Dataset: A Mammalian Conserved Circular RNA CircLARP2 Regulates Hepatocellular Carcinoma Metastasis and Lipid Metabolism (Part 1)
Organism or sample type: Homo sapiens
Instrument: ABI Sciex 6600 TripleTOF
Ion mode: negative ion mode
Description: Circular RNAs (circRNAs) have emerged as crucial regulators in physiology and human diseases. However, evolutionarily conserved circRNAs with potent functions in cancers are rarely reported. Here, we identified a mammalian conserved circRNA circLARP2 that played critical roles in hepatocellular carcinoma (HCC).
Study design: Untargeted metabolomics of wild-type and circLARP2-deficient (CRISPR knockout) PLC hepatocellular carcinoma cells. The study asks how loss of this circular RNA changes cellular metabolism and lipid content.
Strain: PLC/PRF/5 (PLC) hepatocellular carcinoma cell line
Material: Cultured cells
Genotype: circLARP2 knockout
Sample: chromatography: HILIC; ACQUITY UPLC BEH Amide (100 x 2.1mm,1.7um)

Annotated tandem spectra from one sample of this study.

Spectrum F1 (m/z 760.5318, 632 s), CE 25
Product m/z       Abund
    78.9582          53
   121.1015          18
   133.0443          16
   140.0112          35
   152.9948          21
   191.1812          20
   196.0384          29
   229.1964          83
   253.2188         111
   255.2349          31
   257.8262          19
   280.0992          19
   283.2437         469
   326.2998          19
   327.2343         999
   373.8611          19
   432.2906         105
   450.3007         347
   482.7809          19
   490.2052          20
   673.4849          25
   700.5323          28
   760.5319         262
Ion C44H75NO7P-, likely [M-H]- of C44H76NO7P; structure open. Likely class: Glycerophospholipids.
Peaks:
  760.5319 precursor
  450.3007 C22H45NO6P-
  432.2906 C22H43NO5P-
  327.2343 C22H31O2-
  283.2437 C21H31-
  253.2188 C16H29O2-
  229.1964 C17H25-

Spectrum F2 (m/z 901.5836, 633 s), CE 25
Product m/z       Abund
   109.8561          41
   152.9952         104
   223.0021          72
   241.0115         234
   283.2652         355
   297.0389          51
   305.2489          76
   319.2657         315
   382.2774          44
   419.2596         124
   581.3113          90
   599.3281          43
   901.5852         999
Head-group and chain ions give phosphatidylinositol: PI 18:0_21:3, C48H87O13P, [M-H]-.
Peaks:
  901.5852 precursor
  581.3113 C27H50O11P-
  419.2596 C28H35O3-
  319.2657 C21H35O2-
  305.2489 C20H33O2-
  297.0389 C9H14O9P-
  283.2652 C18H35O2-
  223.0021 C6H8O7P-

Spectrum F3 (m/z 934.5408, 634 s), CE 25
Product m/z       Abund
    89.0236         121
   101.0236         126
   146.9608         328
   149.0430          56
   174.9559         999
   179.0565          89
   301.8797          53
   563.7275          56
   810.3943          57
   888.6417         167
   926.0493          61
Not annotated.

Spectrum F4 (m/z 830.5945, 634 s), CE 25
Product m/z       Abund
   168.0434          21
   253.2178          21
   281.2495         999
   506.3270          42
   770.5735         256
Lipid: PC 18:1_18:1 (C44H84NO8P, [M+HCOO]-).
Peaks:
  770.5735 C43H81NO8P- loss of C2H4O2
  506.3270 C25H49NO7P-
  281.2495 C18H33O2-

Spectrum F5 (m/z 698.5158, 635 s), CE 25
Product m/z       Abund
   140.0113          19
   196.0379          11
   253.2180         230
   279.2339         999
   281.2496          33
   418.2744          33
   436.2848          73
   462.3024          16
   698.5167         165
Ion formula C39H73NO7P-; adduct and structure open. Likely class: Glycerophospholipids.
Peaks:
  698.5167 precursor
  436.2848 C21H43NO6P-
  279.2339 C18H31O2-
  253.2180 C16H29O2-

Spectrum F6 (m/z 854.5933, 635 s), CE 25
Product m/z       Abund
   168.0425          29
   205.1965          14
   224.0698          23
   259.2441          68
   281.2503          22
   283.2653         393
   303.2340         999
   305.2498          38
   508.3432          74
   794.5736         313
phosphatidylcholine; PC 18:0_20:4; C46H84NO8P; [M+HCOO]-.
Peaks:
  794.5736 C45H81NO8P- loss of C2H4O2
  508.3432 C25H51NO7P-
  303.2340 C20H31O2-
  283.2653 C18H35O2-
  259.2441 C19H31-

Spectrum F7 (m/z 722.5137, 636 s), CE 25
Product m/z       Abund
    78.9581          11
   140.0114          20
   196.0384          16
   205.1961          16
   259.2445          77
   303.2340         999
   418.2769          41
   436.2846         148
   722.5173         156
Ion C41H73NO7P-, likely [M-H]- of C41H74NO7P; structure open. Likely class: Glycerophospholipids.
Peaks:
  722.5173 precursor
  436.2846 C21H43NO6P-
  303.2340 C20H31O2-
  259.2445 C19H31-

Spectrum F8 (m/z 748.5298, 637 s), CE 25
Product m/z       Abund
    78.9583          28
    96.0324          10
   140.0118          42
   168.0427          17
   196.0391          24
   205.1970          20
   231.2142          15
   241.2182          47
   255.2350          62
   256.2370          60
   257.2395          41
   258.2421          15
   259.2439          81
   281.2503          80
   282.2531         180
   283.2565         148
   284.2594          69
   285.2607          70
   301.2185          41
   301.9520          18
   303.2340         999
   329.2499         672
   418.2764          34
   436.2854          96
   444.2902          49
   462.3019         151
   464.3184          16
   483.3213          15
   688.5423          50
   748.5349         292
Ion formula C43H75NO7P-; adduct and structure open. Likely class: Glycerophospholipids.
Peaks:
  748.5349 precursor
  444.2902 C23H43NO5P-
  436.2854 C21H43NO6P-
  329.2499 C22H33O2-
  303.2340 C20H31O2-
  301.2185 C20H29O2-
  285.2607 C21H33-
  281.2503 C18H33O2-
  259.2439 C19H31-
  241.2182 C15H29O2-
  140.0118 C2H7NO4P-

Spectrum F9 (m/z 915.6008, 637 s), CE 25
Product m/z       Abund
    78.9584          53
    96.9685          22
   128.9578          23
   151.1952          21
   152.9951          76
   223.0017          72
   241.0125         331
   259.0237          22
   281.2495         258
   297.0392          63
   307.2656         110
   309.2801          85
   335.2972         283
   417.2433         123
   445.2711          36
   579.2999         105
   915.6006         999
[M-H]- of PI 18:1_22:2, C49H89O13P (rule-based lipid annotation).
Peaks:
  915.6006 precursor
  417.2433 C21H38O6P-
  335.2972 C22H39O2-
  309.2801 C20H37O2-
  307.2656 C20H35O2-
  297.0392 C9H14O9P-
  281.2495 C18H33O2-
  259.0237 C6H12O9P-
  241.0125 C6H10O8P-
  223.0017 C6H8O7P-
  78.9584 O3P-

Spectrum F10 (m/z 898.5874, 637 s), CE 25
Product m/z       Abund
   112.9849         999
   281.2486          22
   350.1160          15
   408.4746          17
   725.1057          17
Not annotated.

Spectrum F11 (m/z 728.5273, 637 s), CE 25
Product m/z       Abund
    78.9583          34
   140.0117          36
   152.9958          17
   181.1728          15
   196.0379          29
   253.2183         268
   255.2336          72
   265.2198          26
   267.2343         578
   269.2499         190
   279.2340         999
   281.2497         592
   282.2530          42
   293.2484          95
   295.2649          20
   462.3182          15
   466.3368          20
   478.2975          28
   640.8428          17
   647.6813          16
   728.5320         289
Level 3: PE 17:1_18:1 | C40H76NO8P | [M-H]-. Chain lengths come from the fragments; sn-positions and double-bond positions are open.
Peaks:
  728.5320 precursor
  281.2497 C18H33O2-
  279.2340 C18H31O2-
  269.2499 C17H33O2-
  267.2343 C17H31O2-
  255.2336 C16H31O2-
  253.2183 C16H29O2-

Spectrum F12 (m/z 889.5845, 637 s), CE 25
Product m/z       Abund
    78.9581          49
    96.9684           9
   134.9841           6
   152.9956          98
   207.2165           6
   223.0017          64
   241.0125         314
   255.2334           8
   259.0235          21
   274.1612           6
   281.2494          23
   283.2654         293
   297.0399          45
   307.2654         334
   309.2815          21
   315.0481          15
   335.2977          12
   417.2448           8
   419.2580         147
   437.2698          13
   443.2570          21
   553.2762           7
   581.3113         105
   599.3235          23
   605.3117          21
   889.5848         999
phosphatidylinositol; PI 18:0_20:2; C47H87O13P; [M-H]-.
Peaks:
  889.5848 precursor
  605.3117 C29H50O11P-
  599.3235 C27H52O12P-
  581.3113 C27H50O11P-
  443.2570 C23H40O6P-
  419.2580 C21H40O6P-
  309.2815 C20H37O2-
  307.2654 C20H35O2-
  297.0399 C9H14O9P-
  283.2654 C18H35O2-
  281.2494 C18H33O2-
  259.0235 C6H12O9P-
  241.0125 C6H10O8P-
  223.0017 C6H8O7P-
  152.9956 C3H6O5P-

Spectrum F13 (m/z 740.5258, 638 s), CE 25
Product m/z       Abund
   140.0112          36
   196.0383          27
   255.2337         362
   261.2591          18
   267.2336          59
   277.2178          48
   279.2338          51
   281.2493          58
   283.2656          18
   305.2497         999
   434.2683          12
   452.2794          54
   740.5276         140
Head-group and chain ions give phosphatidylethanolamine: PE 16:0_20:3, C41H76NO8P, [M-H]-. Chain lengths come from the fragments; sn-positions and double-bond positions are open.
Peaks:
  740.5276 precursor
  452.2794 C21H43NO7P-
  305.2497 C20H33O2-
  281.2493 C18H33O2-
  279.2338 C18H31O2-
  277.2178 C18H29O2-
  267.2336 C17H31O2-
  255.2337 C16H31O2-

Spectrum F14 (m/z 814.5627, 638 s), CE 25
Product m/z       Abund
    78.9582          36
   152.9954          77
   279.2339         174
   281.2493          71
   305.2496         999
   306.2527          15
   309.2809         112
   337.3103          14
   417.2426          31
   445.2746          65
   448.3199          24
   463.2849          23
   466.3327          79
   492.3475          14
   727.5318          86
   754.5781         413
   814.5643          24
[M-H]- of PS 38:2, C44H82NO10P.
Peaks:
  814.5643 precursor
  727.5318 C41H76O8P- loss of C3H5NO2
  466.3327 C23H49NO6P-
  445.2746 C23H42O6P-
  309.2809 C20H37O2-
  305.2496 C20H33O2-
  281.2493 C18H33O2-
  279.2339 C18H31O2-
  152.9954 C3H6O5P-

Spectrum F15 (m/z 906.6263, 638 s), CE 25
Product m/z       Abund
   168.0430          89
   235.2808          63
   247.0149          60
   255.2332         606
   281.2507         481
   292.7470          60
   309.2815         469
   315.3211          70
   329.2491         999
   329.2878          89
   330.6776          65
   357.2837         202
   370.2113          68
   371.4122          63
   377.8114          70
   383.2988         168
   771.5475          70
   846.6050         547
Fragments are those of a phosphatidylcholine. Mass fits PC 42:6, C50H88NO8P, as [M+HCOO]-.
Peaks:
  846.6050 C49H85NO8P- loss of C2H4O2
  329.2491 C22H33O2-
  309.2815 C20H37O2-
  255.2332 C16H31O2-
  168.0430 C4H11NO4P-

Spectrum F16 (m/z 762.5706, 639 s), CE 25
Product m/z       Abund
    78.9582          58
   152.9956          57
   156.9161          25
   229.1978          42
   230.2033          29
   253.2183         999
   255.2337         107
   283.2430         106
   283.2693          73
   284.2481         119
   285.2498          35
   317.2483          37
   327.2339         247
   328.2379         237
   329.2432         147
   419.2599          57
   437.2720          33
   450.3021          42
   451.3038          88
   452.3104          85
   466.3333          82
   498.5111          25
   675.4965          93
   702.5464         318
Ion formula C41H81NO9P-; adduct and structure open. Likely class: Glycerophospholipids.
Peaks:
  702.5464 C39H77NO7P- loss of C2H4O2
  419.2599 C28H35O3-
  327.2339 C22H31O2-
  255.2337 C16H31O2-
  253.2183 C16H29O2-
  229.1978 C17H25-
  152.9956 C3H6O5P-

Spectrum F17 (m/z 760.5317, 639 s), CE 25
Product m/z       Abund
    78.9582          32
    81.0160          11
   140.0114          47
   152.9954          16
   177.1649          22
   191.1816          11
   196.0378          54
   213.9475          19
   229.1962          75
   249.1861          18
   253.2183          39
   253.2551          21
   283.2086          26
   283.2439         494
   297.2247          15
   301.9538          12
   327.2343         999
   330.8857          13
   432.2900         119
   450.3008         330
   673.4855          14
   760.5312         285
Ion C44H75NO7P-, likely [M-H]- of C44H76NO7P; structure open. Likely class: Glycerophospholipids.
Peaks:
  760.5312 precursor
  450.3008 C22H45NO6P-
  432.2900 C22H43NO5P-
  327.2343 C22H31O2-
  283.2439 C21H31-
  229.1962 C17H25-
  196.0378 C5H11NO5P-
  140.0114 C2H7NO4P-

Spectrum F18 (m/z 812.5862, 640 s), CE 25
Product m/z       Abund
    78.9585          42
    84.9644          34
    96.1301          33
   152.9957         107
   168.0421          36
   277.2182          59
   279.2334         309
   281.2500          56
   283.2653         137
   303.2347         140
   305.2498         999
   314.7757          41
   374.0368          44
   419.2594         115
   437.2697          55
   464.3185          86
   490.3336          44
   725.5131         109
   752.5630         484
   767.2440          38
Ion C45H83NO9P-, likely [M+HCOO]- of C44H82NO7P; structure open. Likely class: Glycerophospholipids.
Peaks:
  752.5630 C43H79NO7P- loss of C2H4O2
  725.5131 C41H74O8P- loss of C4H9NO
  437.2697 C21H42O7P-
  419.2594 C28H35O3-
  305.2498 C20H33O2-
  303.2347 C20H31O2-
  283.2653 C18H35O2-
  281.2500 C18H33O2-
  279.2334 C18H31O2-
  277.2182 C18H29O2-
  152.9957 C3H6O5P-
  78.9585 O3P-
